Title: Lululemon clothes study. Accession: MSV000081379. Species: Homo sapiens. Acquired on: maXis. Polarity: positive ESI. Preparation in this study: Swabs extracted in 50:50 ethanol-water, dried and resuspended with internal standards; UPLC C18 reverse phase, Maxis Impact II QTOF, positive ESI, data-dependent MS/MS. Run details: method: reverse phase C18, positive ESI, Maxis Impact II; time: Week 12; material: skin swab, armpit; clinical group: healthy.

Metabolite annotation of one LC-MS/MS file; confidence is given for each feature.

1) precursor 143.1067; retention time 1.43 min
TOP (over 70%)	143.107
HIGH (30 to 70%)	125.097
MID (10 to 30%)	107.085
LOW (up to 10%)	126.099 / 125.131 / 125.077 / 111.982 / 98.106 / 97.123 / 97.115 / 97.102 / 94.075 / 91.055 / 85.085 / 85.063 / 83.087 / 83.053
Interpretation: Likely formula C8H14O2 ([M+H]+, ion C8H15O2+). Estimated probability 0.93.
Assigned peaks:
  m/z 143.107 C8H15O2+ (precursor)
  m/z 125.097 C8H13O+ (H2O lost)
  m/z 107.085 C8H11+ (2 H2O lost)
  m/z 97.102 C7H13+ (CH2O2 lost)
  m/z 91.055 C7H7+ (CH8O2 lost)
  m/z 85.063 C5H9O+ (C3H6O lost)
  m/z 83.087 C6H11+ (C2H4O2 lost)
Ranked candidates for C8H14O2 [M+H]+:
  CCCC1CCCC(=O)O1 (23%)
  gamma-Octanolactone, CCCCC1CCC(=O)O1 (12%)
  none of these (65%)

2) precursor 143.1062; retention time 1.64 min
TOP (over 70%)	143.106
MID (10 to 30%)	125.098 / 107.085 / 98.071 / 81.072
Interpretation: Likely formula C8H14O2 ([M+H]+, ion C8H15O2+). Estimated probability 0.91.
Assigned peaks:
  m/z 143.106 C8H15O2+ (precursor)
  m/z 125.098 C8H13O+ (H2O lost)
  m/z 107.085 C8H11+ (2 H2O lost)
Ranked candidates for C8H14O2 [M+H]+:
  4-hydroxy-2,6-dimethylcyclohexan-1-one, CC1CC(O)CC(C)C1=O (27%)
  5-but-3-enyloxolan-2-ol, C=CCCC1CCC(O)O1 (11%)
  (5-ethenyl-5-methyloxolan-2-yl)methanol, C=CC1(C)CCC(CO)O1 (4%)
  none of these (58%)

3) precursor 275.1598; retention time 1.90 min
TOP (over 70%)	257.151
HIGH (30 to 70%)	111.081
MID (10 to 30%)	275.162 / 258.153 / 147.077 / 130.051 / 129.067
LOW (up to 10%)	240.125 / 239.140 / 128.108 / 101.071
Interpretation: Ion formula C12H23N2O5+; adduct and structure open. Class: Carboxylic acids and derivatives. Estimated probability 0.99.
Assigned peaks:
  m/z 275.162 C12H23N2O5+ (precursor)
  m/z 257.151 C12H21N2O4+ (H2O lost)
  m/z 240.125 C12H18NO4+ (H2O + NH3 lost)
  m/z 239.140 C12H19N2O3+ (2 H2O lost)
  m/z 147.077 C5H11N2O3+
  m/z 130.051 C5H8NO3+
  m/z 129.067 C5H9N2O2+
  m/z 128.108 C7H14NO+
  m/z 111.081 C7H11O+
  m/z 101.071 C4H9N2O+

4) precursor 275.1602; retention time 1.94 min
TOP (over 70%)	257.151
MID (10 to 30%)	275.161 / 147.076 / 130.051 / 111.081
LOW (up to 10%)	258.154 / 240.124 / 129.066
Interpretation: Ion formula C12H23N2O5+; adduct and structure open. Class: Carboxylic acids and derivatives. Estimated probability 0.99.
Assigned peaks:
  m/z 275.161 C12H23N2O5+ (precursor)
  m/z 257.151 C12H21N2O4+ (H2O lost)
  m/z 240.124 C12H18NO4+ (H2O + NH3 lost)
  m/z 147.076 C5H11N2O3+
  m/z 130.051 C5H8NO3+
  m/z 129.066 C5H9N2O2+
  m/z 111.081 C7H11O+

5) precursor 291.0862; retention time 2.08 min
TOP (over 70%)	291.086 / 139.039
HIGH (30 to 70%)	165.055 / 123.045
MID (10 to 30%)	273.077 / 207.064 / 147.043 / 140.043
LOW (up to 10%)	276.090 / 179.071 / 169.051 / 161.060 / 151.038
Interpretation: C15H14O6, [M+H]+: epicatechin or an isomer (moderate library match). Oc1cc(O)c2c(c1)OC(c1ccc(O)c(O)c1)C(O)C2 Alternative with the same formula: 3`,4,4`,5,7-Pentahydroxyflavan (Oc1cc(O)c2c(c1)OC(c1ccc(O)c(O)c1)CC2O). Compound class: Flavonoids.
Assigned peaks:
  m/z 291.086 C15H15O6+ (precursor)
  m/z 273.077 C15H13O5+ (H2O lost)
  m/z 207.064 C11H11O4+ (C4H4O2 lost)
  m/z 179.071 C10H11O3+
  m/z 169.051 C8H9O4+
  m/z 165.055 C9H9O3+
  m/z 161.060 C10H9O2+
  m/z 151.038 C8H7O3+
  m/z 147.043 C9H7O2+
  m/z 139.039 C7H7O3+
  m/z 123.045 C7H7O2+

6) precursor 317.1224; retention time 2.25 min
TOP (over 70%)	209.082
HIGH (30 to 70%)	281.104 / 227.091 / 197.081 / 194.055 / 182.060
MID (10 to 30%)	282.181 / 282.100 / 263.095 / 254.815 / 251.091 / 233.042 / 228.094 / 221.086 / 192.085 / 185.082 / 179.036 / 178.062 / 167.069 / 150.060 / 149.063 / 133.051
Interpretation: Ion formula C14H21O8+; adduct and structure open. May be an in-source fragment. Estimated probability 1.00.
Assigned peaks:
  m/z 281.104 C14H17O6+ (2 H2O lost)
  m/z 251.091 C13H15O5+ (CH6O3 lost)
  m/z 233.042 C12H9O5+ (C2H12O3 lost)
  m/z 227.091 C11H15O5+ (C3H6O3 lost)
  m/z 209.082 C11H13O4+
  m/z 197.081 C10H13O4+
  m/z 185.082 C9H13O4+
  m/z 167.069 C9H11O3+
  m/z 133.051 C5H9O4+

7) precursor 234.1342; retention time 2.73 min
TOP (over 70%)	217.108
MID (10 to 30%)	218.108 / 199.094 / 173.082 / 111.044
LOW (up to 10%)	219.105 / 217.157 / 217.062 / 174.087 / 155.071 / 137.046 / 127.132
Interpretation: Ion formula C10H20NO5+; adduct and structure open. Estimated probability 1.00.
Assigned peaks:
  m/z 217.108 C10H17O5+ (NH3 lost)
  m/z 173.082 C8H13O4+ (C2H7NO lost)
  m/z 155.071 C8H11O3+ (C2H9NO2 lost)
  m/z 137.046 C4H9O5+ (C6H11N lost)
  m/z 111.044 C6H7O2+

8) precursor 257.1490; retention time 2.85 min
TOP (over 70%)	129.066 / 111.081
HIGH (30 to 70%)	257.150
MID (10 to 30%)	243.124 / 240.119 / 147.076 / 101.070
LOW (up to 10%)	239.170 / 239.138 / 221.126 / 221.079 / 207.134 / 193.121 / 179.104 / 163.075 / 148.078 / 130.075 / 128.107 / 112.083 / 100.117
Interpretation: Ion formula C12H21N2O4+; adduct and structure open. Class: Carboxylic acids and derivatives. Estimated probability 1.00.
Assigned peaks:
  m/z 257.150 C12H21N2O4+ (precursor)
  m/z 239.138 C12H19N2O3+ (H2O lost)
  m/z 221.126 C12H17N2O2+ (2 H2O lost)
  m/z 207.134 C8H19N2O4+ (C4H2 lost)
  m/z 179.104 C6H15N2O4+ (C6H6 lost)
  m/z 163.075 C10H11O2+ (C2H10N2O2 lost)
  m/z 147.076 C5H11N2O3+
  m/z 129.066 C5H9N2O2+
  m/z 128.107 C7H14NO+
  m/z 111.081 C7H11O+
  m/z 101.070 C4H9N2O+

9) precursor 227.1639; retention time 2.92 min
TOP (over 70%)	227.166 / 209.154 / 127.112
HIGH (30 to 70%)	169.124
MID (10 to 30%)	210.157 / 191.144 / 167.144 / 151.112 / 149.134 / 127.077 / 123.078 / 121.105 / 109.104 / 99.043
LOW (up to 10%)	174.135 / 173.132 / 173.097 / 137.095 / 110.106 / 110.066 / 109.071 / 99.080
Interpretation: Likely formula C13H22O3 ([M+H]+, ion C13H23O3+). Estimated probability 0.94.
Assigned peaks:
  m/z 227.166 C13H23O3+ (precursor)
  m/z 209.154 C13H21O2+ (H2O lost)
  m/z 191.144 C13H19O+ (2 H2O lost)
  m/z 173.132 C13H17+ (3 H2O lost)
  m/z 169.124 C10H17O2+ (C3H6O lost)
  m/z 167.144 C11H19O+ (C2H4O2 lost)
  m/z 151.112 C10H15O+ (C3H8O2 lost)
  m/z 149.134 C11H17+ (C2H6O3 lost)
  m/z 137.095 C9H13O+ (C4H10O2 lost)
  m/z 127.112 C8H15O+
  m/z 99.080 C6H11O+
  m/z 99.043 C5H7O2+

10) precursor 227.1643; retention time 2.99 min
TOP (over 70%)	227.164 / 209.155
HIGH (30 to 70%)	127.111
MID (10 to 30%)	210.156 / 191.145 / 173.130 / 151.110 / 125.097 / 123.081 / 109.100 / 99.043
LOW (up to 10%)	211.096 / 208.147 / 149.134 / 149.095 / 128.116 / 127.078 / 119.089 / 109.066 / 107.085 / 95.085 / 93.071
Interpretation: Ion formula C13H23O3+; adduct and structure open. Estimated probability 0.98.
Assigned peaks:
  m/z 227.164 C13H23O3+ (precursor)
  m/z 209.155 C13H21O2+ (H2O lost)
  m/z 191.145 C13H19O+ (2 H2O lost)
  m/z 151.110 C10H15O+ (C3H8O2 lost)
  m/z 149.134 C11H17+ (C2H6O3 lost)
  m/z 149.095 C10H13O+ (C3H10O2 lost)
  m/z 127.111 C8H15O+
  m/z 125.097 C8H13O+
  m/z 123.081 C8H11O+
  m/z 109.100 C8H13+
  m/z 109.066 C7H9O+
  m/z 107.085 C8H11+
  m/z 99.043 C5H7O2+
  m/z 95.085 C7H11+
  m/z 93.071 C7H9+

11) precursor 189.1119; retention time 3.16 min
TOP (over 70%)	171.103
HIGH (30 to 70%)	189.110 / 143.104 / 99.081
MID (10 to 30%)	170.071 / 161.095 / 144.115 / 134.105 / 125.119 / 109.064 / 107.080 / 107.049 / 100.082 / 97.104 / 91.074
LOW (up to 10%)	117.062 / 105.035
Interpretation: Likely formula C9H16O4 ([M+H]+, ion C9H17O4+). Estimated probability 0.91.
Assigned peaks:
  m/z 171.103 C9H15O3+ (H2O lost)
  m/z 109.064 C7H9O+ (C2H8O3 lost)
  m/z 107.049 C7H7O+ (C2H10O3 lost)
  m/z 105.035 C7H5O+ (C2H12O3 lost)
  m/z 99.081 C6H11O+ (C3H6O3 lost)
  m/z 91.074 C4H11O2+ (C5H6O2 lost)

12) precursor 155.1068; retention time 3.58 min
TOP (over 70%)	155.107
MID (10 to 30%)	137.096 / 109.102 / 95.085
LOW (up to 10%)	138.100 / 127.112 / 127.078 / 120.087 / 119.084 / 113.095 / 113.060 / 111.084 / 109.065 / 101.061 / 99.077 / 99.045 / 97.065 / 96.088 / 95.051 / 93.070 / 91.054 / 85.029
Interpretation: Ion formula C9H15O2+; adduct and structure open. Estimated probability 1.00.
Assigned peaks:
  m/z 155.107 C9H15O2+ (precursor)
  m/z 137.096 C9H13O+ (H2O lost)
  m/z 127.112 C8H15O+ (CO lost)
  m/z 119.084 C9H11+ (2 H2O lost)
  m/z 113.095 C7H13O+ (C2H2O lost)
  m/z 113.060 C6H9O2+ (C3H6 lost)
  m/z 109.102 C8H13+ (CH2O2 lost)
  m/z 109.065 C7H9O+ (C2H6O lost)
  m/z 101.061 C5H9O2+ (C4H6 lost)
  m/z 99.045 C5H7O2+ (C4H8 lost)
  m/z 97.065 C6H9O+ (C3H6O lost)
  m/z 95.085 C7H11+ (C2H4O2 lost)
  m/z 95.051 C6H7O+ (C3H8O lost)
  m/z 93.070 C7H9+ (C2H6O2 lost)
  m/z 91.054 C7H7+ (C2H8O2 lost)
  m/z 85.029 C4H5O2+ (C5H10 lost)
